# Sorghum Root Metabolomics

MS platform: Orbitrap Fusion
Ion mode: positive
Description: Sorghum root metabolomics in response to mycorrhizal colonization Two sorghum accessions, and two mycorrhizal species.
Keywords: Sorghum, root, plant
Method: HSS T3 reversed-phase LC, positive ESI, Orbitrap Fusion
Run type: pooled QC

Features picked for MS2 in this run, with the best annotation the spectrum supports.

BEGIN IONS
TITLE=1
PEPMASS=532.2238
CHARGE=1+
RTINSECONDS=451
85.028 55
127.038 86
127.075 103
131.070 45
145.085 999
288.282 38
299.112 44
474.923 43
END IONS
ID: C20H38NO15+; most likely C20H34O15 as [M+NH4]+. No structure assigned. Confidence 0.97.
Assigned peaks: 85.028: C4H5O2+ | 127.038: C6H7O3+ | 127.075: C7H11O2+ | 131.070: C6H11O3+ | 145.085: C7H13O3+

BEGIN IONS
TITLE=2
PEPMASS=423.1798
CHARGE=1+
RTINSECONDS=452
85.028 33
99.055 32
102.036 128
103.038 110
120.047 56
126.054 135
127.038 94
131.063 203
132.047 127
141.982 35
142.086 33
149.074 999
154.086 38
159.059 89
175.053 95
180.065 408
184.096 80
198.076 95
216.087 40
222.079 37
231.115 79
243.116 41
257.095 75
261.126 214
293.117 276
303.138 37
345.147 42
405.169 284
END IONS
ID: C17H31N2O8S+; most likely C17H30N2O8S as [M+H]+. No structure assigned. Confidence 0.98.
Assigned peaks: 102.036: C4H8NS+ | 103.038: C4H7O3+ | 120.047: C4H10NOS+ | 126.054: C6H8NO2+ | 127.038: C6H7O3+ | 131.063: C5H11N2S+ | 132.047: C5H10NOS+ | 149.074: C5H13N2OS+ | 159.059: C6H11N2OS+ | 180.065: C9H10NO3+ | 184.096: C9H14NO3+ | 198.076: C9H12NO4+ | 216.087: C9H14NO5+ | 231.115: C10H19N2O2S+ | 243.116: C11H19N2O2S+ | 257.095: C11H17N2O3S+ | 261.126: C11H21N2O3S+ | 345.147: C15H25N2O5S+ (C2H6O3 lost) | 405.169: C17H29N2O7S+ (H2O lost)
Structure candidates for C17H30N2O8S [M+H]+, most likely first: CC(C)(CO)C(O)C(=O)NCCC(=O)NCCSC(=O)CC(O)CCC(=O)O, p=11% | CC(O)(CC(=O)O)CC(=O)SCCNC(=O)CCNC(=O)C(O)C(C)(C)CO (in silico), p=5% | none of these, p=84%

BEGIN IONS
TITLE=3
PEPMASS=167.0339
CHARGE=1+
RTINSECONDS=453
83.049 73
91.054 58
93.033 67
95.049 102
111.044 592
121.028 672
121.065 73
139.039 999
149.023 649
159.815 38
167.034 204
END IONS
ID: C8H7O4+; most likely C8H6O4 as [M+H]+. No structure assigned. Confidence 0.94.
Assigned peaks: 83.049: C5H7O+ (C3O3 lost) | 93.033: C6H5O+ (C2H2O3 lost) | 95.049: C6H7O+ (C2O3 lost) | 111.044: C6H7O2+ (C2O2 lost) | 121.028: C7H5O2+ (CH2O2 lost) | 139.039: C7H7O3+ (CO lost) | 149.023: C8H5O3+ (H2O lost) | 167.034: precursor
Structure candidates for C8H6O4 [M+H]+, most likely first: 4,5-dihydroxyphthalaldehyde, O=Cc1cc(O)c(O)cc1C=O, p=46% | 2-(3,4-dioxocyclohexa-1,5-dien-1-yl)acetic acid, O=C(O)CC1=CC(=O)C(=O)C=C1, p=3% | none of these, p=51%

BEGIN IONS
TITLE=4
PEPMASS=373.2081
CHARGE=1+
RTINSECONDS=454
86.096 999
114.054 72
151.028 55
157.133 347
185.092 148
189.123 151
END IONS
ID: C16H29N4O6+; most likely C16H28N4O6 as [M+H]+. No structure assigned. Confidence 0.99.
Assigned peaks: 86.096: C5H12N+ | 114.054: C5H8NO2+ | 157.133: C8H17N2O+ | 185.092: C8H13N2O3+ | 189.123: C8H17N2O3+

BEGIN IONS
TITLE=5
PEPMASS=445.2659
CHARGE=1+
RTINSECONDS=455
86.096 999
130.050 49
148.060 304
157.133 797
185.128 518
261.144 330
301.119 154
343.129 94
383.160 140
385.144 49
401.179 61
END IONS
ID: C20H37N4O7+; most likely C20H36N4O7 as [M+H]+. No structure assigned. Confidence 0.99.
Assigned peaks: 86.096: C5H12N+ | 130.050: C5H8NO3+ | 148.060: C5H10NO4+ | 157.133: C8H17N2O+ | 185.128: C9H17N2O2+ | 261.144: C11H21N2O5+

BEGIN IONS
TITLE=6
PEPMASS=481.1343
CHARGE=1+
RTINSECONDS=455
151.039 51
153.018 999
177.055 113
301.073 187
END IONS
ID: Composition C22H25O12+; not identified further. Confidence 0.97.
Assigned peaks: 151.039: C8H7O3+ | 153.018: C7H5O4+ | 177.055: C10H9O3+

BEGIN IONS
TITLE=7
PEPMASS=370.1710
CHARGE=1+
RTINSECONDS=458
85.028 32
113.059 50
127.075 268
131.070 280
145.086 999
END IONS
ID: Ion formula probably C14H28NO10+. Confidence 0.64.
Assigned peaks: 113.059: C6H9O2+ | 127.075: C7H11O2+ | 131.070: C6H11O3+ | 145.086: C7H13O3+

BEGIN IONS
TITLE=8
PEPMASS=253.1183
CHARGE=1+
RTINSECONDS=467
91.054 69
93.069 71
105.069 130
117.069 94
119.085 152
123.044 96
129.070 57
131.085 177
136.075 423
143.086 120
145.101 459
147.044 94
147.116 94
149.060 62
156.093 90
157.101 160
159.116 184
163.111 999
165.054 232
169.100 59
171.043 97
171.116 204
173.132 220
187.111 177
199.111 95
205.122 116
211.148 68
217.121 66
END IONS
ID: C12H17N2O4+; most likely C12H16N2O4 as [M+H]+. No structure assigned. Confidence 0.97.
Assigned peaks: 91.054: C7H7+ | 93.069: C7H9+ | 105.069: C8H9+ | 117.069: C9H9+ | 119.085: C9H11+ | 123.044: C7H7O2+ | 129.070: C10H9+ | 131.085: C10H11+ | 136.075: C8H10NO+ | 143.086: C11H11+ | 145.101: C11H13+ | 147.044: C9H7O2+ | 147.116: C11H15+ | 163.111: C11H15O+ (CH2N2O3 lost) | 165.054: C9H9O3+ (C3H8N2O lost) | 171.043: C11H7O2+ (CH10N2O2 lost)
Structure candidates for C12H16N2O4 [M+H]+, most likely first: CC(N)C(=O)NC(Cc1ccc(O)cc1)C(=O)O, p=15% | none of these, p=85%

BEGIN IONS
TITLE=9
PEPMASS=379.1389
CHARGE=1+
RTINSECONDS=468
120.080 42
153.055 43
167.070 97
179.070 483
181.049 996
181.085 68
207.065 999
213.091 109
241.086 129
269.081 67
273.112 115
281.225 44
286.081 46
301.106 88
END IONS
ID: C19H23O8+; most likely C19H22O8 as [M+H]+. No structure assigned. Confidence 0.95.
Assigned peaks: 153.055: C8H9O3+ | 167.070: C9H11O3+ | 179.070: C10H11O3+ | 181.049: C9H9O4+ | 181.085: C10H13O3+ | 207.065: C11H11O4+ | 213.091: C14H13O2+ | 241.086: C15H13O3+ | 301.106: C17H17O5+ (C2H6O3 lost)
Structure candidates for C19H22O8 [M+H]+, most likely first: COc1cc(C(=O)C(CO)c2cc(OC)c(O)c(OC)c2)cc(OC)c1O, p=18% | COc1cc(C(=O)C(CO)Oc2c(OC)cccc2OC)cc(OC)c1O, p=7% | none of these, p=75%

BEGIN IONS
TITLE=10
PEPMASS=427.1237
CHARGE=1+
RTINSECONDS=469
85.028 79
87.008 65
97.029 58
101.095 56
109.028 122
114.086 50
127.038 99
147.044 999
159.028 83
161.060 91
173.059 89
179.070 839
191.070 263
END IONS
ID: Composition C19H23O11+; not identified further. Confidence 0.93.
Assigned peaks: 85.028: C4H5O2+ | 87.008: C3H3O3+ | 97.029: C5H5O2+ | 101.095: C6H13O+ | 109.028: C6H5O2+ | 127.038: C6H7O3+ | 147.044: C9H7O2+ | 159.028: C6H7O5+ | 161.060: C10H9O2+ | 173.059: C11H9O2+ | 179.070: C10H11O3+ | 191.070: C11H11O3+

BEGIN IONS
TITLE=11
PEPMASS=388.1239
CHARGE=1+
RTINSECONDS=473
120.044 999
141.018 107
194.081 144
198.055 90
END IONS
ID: Composition C16H22NO10+; not identified further. Confidence 0.98.
Assigned peaks: 120.044: C7H6NO+ | 141.018: C6H5O4+ | 194.081: C10H12NO3+ | 198.055: C12H8NO2+

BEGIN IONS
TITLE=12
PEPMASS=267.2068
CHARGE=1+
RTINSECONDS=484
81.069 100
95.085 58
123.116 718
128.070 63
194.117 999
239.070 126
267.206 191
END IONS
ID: Composition C15H27N2O2+; not identified further. Confidence 0.99.
Assigned peaks: 81.069: C6H9+ | 95.085: C7H11+ | 123.116: C9H15+ | 128.070: C6H10NO2+ | 194.117: C11H16NO2+ (C4H11N lost) | 267.206: precursor

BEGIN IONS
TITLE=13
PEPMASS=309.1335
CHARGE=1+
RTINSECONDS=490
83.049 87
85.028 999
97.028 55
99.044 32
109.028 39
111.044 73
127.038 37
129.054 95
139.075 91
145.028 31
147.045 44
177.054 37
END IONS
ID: Composition C16H21O6+; not identified further. Confidence 0.97.
Assigned peaks: 83.049: C5H7O+ | 85.028: C4H5O2+ | 97.028: C5H5O2+ | 111.044: C6H7O2+ | 129.054: C6H9O3+ | 139.075: C8H11O2+

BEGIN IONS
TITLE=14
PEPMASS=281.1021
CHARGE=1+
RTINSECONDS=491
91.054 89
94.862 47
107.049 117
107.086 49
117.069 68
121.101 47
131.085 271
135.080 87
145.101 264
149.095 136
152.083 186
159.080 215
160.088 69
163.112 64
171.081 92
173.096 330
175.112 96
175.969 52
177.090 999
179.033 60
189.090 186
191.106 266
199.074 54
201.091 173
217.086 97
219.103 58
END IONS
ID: C14H17O6+; most likely C14H16O6 as [M+H]+. No structure assigned. Confidence 0.86.
Assigned peaks: 91.054: C7H7+ | 107.049: C7H7O+ | 107.086: C8H11+ | 117.069: C9H9+ | 121.101: C9H13+ | 131.085: C10H11+ | 135.080: C9H11O+ | 145.101: C11H13+ | 149.095: C10H13O+ | 152.083: C9H12O2+• | 159.080: C11H11O+ | 163.112: C11H15O+ | 171.081: C12H11O+ | 173.096: C12H13O+ | 175.112: C12H15O+ | 177.090: C11H13O2+ | 179.033: C9H7O4+ | 189.090: C12H13O2+ (C2H4O4 lost) | 191.106: C12H15O2+ (C2H2O4 lost) | 199.074: C13H11O2+ (CH6O4 lost) | 201.091: C13H13O2+ (CH4O4 lost) | 217.086: C13H13O3+ (CH2O2 + H2O lost)

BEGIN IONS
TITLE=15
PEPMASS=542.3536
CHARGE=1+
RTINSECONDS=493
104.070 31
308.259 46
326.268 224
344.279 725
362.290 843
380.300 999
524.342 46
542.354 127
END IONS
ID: C25H52NO11+; most likely C25H51NO11 as [M+H]+. No structure assigned. Confidence 0.93.
Assigned peaks: 344.279: C19H38NO4+ | 362.290: C19H40NO5+ | 380.300: C19H42NO6+ | 524.342: C25H50NO10+ (H2O lost) | 542.354: precursor

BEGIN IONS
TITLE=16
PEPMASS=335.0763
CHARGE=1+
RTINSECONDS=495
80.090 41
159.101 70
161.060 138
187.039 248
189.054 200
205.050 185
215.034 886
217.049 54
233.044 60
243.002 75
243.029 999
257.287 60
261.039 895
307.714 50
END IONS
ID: C16H15O8+; most likely C16H14O8 as [M+H]+. No structure assigned. Confidence 0.91.
Assigned peaks: 161.060: C10H9O2+ | 187.039: C11H7O3+ | 189.054: C11H9O3+ | 215.034: C12H7O4+ | 217.049: C12H9O4+ | 233.044: C12H9O5+ | 243.029: C13H7O5+ (C3H8O3 lost) | 261.039: C13H9O6+ (C3H6O2 lost)

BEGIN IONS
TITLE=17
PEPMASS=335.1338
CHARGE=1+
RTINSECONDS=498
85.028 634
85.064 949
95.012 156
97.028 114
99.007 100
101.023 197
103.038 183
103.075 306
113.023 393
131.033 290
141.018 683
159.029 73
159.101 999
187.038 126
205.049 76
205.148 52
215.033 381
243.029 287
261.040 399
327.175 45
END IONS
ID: Composition C14H23O9+; not identified further. Confidence 0.98.
Assigned peaks: 85.028: C4H5O2+ | 85.064: C5H9O+ | 95.012: C5H3O2+ | 97.028: C5H5O2+ | 99.007: C4H3O3+ | 101.023: C4H5O3+ | 103.038: C4H7O3+ | 103.075: C5H11O2+ | 113.023: C5H5O3+ | 131.033: C5H7O4+ | 141.018: C6H5O4+ | 159.029: C6H7O5+ | 159.101: C8H15O3+ | 187.038: C11H7O3+ | 205.049: C11H9O4+

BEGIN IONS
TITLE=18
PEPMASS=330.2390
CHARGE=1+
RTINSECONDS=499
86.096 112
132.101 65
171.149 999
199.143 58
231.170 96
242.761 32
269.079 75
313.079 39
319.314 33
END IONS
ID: C16H32N3O4+; most likely C16H31N3O4 as [M+H]+. No structure assigned. Confidence 0.97.
Assigned peaks: 86.096: C5H12N+ | 132.101: C6H14NO2+ | 171.149: C9H19N2O+ | 199.143: C10H19N2O2+ | 231.170: C11H23N2O3+ (C5H9NO lost)
Structure candidates for C16H31N3O4 [M+H]+, most likely first: Val-Val-Ile, CCC(C)C(NC(=O)C(NC(=O)C(N)C(C)C)C(C)C)C(=O)O, p=25% | Val-Val-Leu, CC(C)CC(NC(=O)C(NC(=O)C(N)C(C)C)C(C)C)C(=O)O, p=16% | none of these, p=59%

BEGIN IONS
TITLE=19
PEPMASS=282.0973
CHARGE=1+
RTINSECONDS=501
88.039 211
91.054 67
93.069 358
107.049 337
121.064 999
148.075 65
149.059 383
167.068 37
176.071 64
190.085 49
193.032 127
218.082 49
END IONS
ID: C13H16NO6+; most likely C13H15NO6 as [M+H]+. No structure assigned. Likely class: Carboxylic acids and derivatives. Confidence 0.98.
Assigned peaks: 88.039: C3H6NO2+ | 91.054: C7H7+ | 93.069: C7H9+ | 107.049: C7H7O+ | 121.064: C8H9O+ | 148.075: C9H10NO+ | 149.059: C9H9O2+ | 176.071: C10H10NO2+ | 190.085: C11H12NO2+ (C2H4O4 lost)

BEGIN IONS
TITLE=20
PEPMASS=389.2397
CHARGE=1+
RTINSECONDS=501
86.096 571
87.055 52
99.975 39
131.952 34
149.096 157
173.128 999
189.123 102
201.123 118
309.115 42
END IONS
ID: C17H33N4O6+; most likely C17H32N4O6 as [M+H]+. No structure assigned. Likely class: Polypeptides. Confidence 0.96.
Assigned peaks: 86.096: C5H12N+ | 87.055: C3H7N2O+ | 149.096: C10H13O+ | 173.128: C8H17N2O2+ | 189.123: C8H17N2O3+ | 201.123: C9H17N2O3+
Structure candidates for C17H32N4O6 [M+H]+, most likely first: CC(C)CC(NC(=O)C(N)CO)C(=O)NC(CC(C)C)C(=O)NCC(=O)O (in silico), p=12% | CCC(C)C(NC(=O)C(N)CO)C(=O)NC(CC(C)C)C(=O)NCC(=O)O (in silico), p=3% | none of these, p=85%
